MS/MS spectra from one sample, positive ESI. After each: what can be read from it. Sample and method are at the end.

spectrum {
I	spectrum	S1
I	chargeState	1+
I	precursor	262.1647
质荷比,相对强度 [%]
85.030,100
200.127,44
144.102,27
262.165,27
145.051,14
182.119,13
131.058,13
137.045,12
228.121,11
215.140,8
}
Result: Fragments are those of a acylcarnitine. Mass fits CAR 5:0;O, C12H23NO5, as [M+H]+. RT 0.4 min.
Fragment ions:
262.165: precursor
182.119: C10H16NO2+
145.051: C6H9O4+
144.102: C7H14NO2+
137.045: C4H9O5+
85.030: C4H5O2+

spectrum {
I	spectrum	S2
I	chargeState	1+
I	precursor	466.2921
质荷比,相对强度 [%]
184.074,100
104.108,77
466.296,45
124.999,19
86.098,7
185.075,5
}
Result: Lipid: LPC 14:1 (C22H44NO7P, [M+H]+). RT 6.1 min.
Fragment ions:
466.296: precursor
104.108: C5H14NO+

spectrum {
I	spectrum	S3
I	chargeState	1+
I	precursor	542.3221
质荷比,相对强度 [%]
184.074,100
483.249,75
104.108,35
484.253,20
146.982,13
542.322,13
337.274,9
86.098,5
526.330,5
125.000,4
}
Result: Ion formula C26H50NNaO7P+; adduct and structure open. (p = 0.97). RT 6.8 min.
Fragment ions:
542.322: precursor
483.249: C23H41NaO7P+
337.274: C21H37O3+
146.982: C2H5NaO4P+
104.108: C5H14NO+
86.098: C5H12N+

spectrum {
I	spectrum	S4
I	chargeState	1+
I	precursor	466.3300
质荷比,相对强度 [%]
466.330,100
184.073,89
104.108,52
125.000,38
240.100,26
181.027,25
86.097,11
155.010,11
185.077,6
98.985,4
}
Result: C23H49NO6P+; most likely C23H48NO6P as [M+H]+. No structure assigned. (p = 0.98). RT 6.9 min.
Fragment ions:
466.330: precursor
240.100: C8H19NO5P+
181.027: C5H10O5P+
155.010: C3H8O5P+
125.000: C2H6O4P+
104.108: C5H14NO+
98.985: H4O4P+
86.097: C5H12N+

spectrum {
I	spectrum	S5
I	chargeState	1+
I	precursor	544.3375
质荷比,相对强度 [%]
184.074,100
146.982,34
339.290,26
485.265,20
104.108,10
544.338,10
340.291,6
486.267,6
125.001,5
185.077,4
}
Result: Ion formula C26H52NNaO7P+; adduct and structure open. (p = 0.95). RT 7.1 min.
Fragment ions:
544.338: precursor
485.265: C23H43NaO7P+
146.982: C2H5NaO4P+
104.108: C5H14NO+

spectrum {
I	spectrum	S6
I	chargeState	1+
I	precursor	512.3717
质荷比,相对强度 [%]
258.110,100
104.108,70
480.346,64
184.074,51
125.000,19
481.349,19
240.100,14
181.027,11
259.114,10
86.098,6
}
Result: C25H55NO7P+; most likely C25H54NO7P as [M+H]+. No structure assigned. (p = 0.99). RT 7.1 min.
Fragment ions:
480.346: C24H51NO6P+
258.110: C8H21NO6P+
240.100: C8H19NO5P+
181.027: C5H10O5P+
125.000: C2H6O4P+
104.108: C5H14NO+
86.098: C5H12N+
Possible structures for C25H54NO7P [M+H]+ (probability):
1-O-(2-methoxyhexadecyl)-glycerol-3-phosphocholine, CCCCCCCCCCCCCCC(COCC(O)COP(=O)([O-])OCC[N+](C)(C)C)OC, p=0.23
CCCCCCCCCCCCCCCC(OC)OCC(O)COP(=O)([O-])OCC[N+](C)(C)C (in silico), p=0.13
something else, p=0.64

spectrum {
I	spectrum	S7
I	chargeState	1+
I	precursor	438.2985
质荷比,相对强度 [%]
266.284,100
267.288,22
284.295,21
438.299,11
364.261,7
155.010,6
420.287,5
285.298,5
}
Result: Ion formula C21H45NO6P+; adduct and structure open. (p = 1.00). RT 7.1 min.
Fragment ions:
438.299: precursor
266.284: C18H36N+
155.010: C3H8O5P+

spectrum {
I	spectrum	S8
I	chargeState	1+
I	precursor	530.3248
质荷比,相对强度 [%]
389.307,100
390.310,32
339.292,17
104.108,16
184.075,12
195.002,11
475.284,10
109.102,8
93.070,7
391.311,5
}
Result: Ion formula C27H49NO7P+; adduct and structure open. (p = 1.00). RT 7.2 min.
Fragment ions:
475.284: C24H44O7P+
389.307: C25H41O3+
339.292: C24H37N+•
109.102: C8H13+
104.108: C5H14NO+
93.070: C7H9+

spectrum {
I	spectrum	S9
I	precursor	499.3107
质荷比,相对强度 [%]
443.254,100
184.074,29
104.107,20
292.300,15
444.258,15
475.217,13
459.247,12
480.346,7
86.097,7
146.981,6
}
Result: Not annotated. RT 7.2 min.

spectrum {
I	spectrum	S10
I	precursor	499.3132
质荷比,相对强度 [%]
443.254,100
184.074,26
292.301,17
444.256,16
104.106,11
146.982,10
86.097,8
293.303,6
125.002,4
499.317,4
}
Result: Unassigned. RT 7.3 min.

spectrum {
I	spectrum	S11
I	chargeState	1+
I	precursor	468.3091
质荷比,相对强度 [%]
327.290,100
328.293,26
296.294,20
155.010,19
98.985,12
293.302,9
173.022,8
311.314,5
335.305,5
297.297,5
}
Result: LPE 17:0, C22H46NO7P, [M+H]+; lysophosphatidylethanolamine by its class-specific fragments. RT 7.3 min.
Fragment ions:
327.290: C20H39O3+
173.022: C3H10O6P+
155.010: C3H8O5P+
98.985: H4O4P+

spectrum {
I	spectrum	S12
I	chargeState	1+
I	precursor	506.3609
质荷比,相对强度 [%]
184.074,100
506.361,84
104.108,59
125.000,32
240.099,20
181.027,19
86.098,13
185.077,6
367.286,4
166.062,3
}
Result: Ion formula C26H53NO6P+; adduct and structure open. Class: Glycerophospholipids. (p = 1.00). RT 7.3 min.
Fragment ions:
506.361: precursor
181.027: C5H10O5P+
125.000: C2H6O4P+
104.108: C5H14NO+
86.098: C5H12N+

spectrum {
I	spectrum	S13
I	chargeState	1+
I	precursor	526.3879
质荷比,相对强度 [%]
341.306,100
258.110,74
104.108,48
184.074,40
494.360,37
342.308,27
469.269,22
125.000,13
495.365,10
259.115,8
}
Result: C26H57NO7P+; most likely C26H56NO7P as [M+H]+. No structure assigned. (p = 0.95). RT 7.4 min.
Fragment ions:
341.306: C21H41O3+
125.000: C2H6O4P+
104.108: C5H14NO+
Possible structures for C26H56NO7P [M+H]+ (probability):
1-O-(1-hydroxyoctadecyl)-glycero-3-phosphocholine, CCCCCCCCCCCCCCCCCC(O)OCC(O)COP(=O)([O-])OCC[N+](C)(C)C, p=0.19
CCCCCCCCCCCCCCCCC(OC)OCC(O)COP(=O)([O-])OCC[N+](C)(C)C (in silico), p=0.13
something else, p=0.68

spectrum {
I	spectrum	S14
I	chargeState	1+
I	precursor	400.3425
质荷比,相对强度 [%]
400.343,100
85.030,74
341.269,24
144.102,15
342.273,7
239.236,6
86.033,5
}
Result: Ion formula C23H46NO4+; adduct and structure open. Class: Fatty Acyls. (p = 1.00). RT 7.4 min.
Fragment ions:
400.343: precursor
144.102: C7H14NO2+
85.030: C4H5O2+

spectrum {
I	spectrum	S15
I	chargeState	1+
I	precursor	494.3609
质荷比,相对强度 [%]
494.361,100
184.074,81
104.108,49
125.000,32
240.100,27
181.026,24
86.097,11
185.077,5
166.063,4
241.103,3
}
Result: Ion formula C25H53NO6P+; adduct and structure open. Class: Glycerophospholipids. (p = 1.00) Possibly an in-source product of S13. RT 7.4 min.
Fragment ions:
494.361: precursor
240.100: C8H19NO5P+
181.026: C5H10O5P+
166.063: C5H13NO3P+
125.000: C2H6O4P+
104.108: C5H14NO+
86.097: C5H12N+

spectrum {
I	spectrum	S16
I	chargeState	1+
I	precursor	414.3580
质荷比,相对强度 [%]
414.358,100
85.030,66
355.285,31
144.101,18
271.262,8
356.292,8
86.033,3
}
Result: Level 3: CAR 17:0 | C24H47NO4 | [M+H]+. RT 7.6 min.
Fragment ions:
414.358: precursor
85.030: C4H5O2+

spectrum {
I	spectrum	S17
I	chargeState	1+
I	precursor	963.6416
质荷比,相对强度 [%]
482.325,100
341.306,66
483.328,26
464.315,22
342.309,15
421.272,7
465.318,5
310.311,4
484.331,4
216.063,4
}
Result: Ion formula C46H97N2O14P2+; adduct and structure open. Class: Glycerophospholipids. (p = 0.95). RT 7.6 min.
Fragment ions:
464.315: C23H47NO6P+
341.306: C21H41O3+
310.311: C20H40NO+

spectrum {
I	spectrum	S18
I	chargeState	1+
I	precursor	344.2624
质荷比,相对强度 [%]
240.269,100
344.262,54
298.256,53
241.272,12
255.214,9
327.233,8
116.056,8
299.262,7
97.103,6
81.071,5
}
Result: C19H38NO2S+; most likely C19H37NO2S as [M+H]+. No structure assigned. Class: Carboxylic acids and derivatives. (p = 0.98). RT 8.0 min.
Fragment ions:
344.262: precursor
240.269: C16H34N+
81.071: C6H9+
Possible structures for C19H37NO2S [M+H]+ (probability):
CCCCCCCCCCCCCCCC1NC(C(=O)O)CS1 (in silico), p=0.21
something else, p=0.79

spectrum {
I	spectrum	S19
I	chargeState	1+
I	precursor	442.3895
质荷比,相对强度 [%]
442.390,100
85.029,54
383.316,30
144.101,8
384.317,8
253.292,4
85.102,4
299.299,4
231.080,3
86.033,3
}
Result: [M+H]+ of CAR 19:0, C26H51NO4 (rule-based lipid annotation). RT 8.2 min.
Fragment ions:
442.390: precursor
85.102: C6H13+
85.029: C4H5O2+

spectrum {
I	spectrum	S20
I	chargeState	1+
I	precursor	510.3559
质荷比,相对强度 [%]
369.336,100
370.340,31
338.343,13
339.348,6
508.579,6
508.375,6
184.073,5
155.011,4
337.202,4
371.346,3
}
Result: [M+H]+ of LPE 20:0, C25H52NO7P (rule-based lipid annotation). RT 8.2 min.
Fragment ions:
338.343: C22H44NO+
155.011: C3H8O5P+

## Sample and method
Source given for the study: food metagenome
Instrument: maXis
Study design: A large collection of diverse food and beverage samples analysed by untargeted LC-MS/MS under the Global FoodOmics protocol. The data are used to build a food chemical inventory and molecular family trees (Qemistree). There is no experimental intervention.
Sample: method: dilution 5x; material: beef heart 7
Dataset: GFOP - subsets - Qemistree
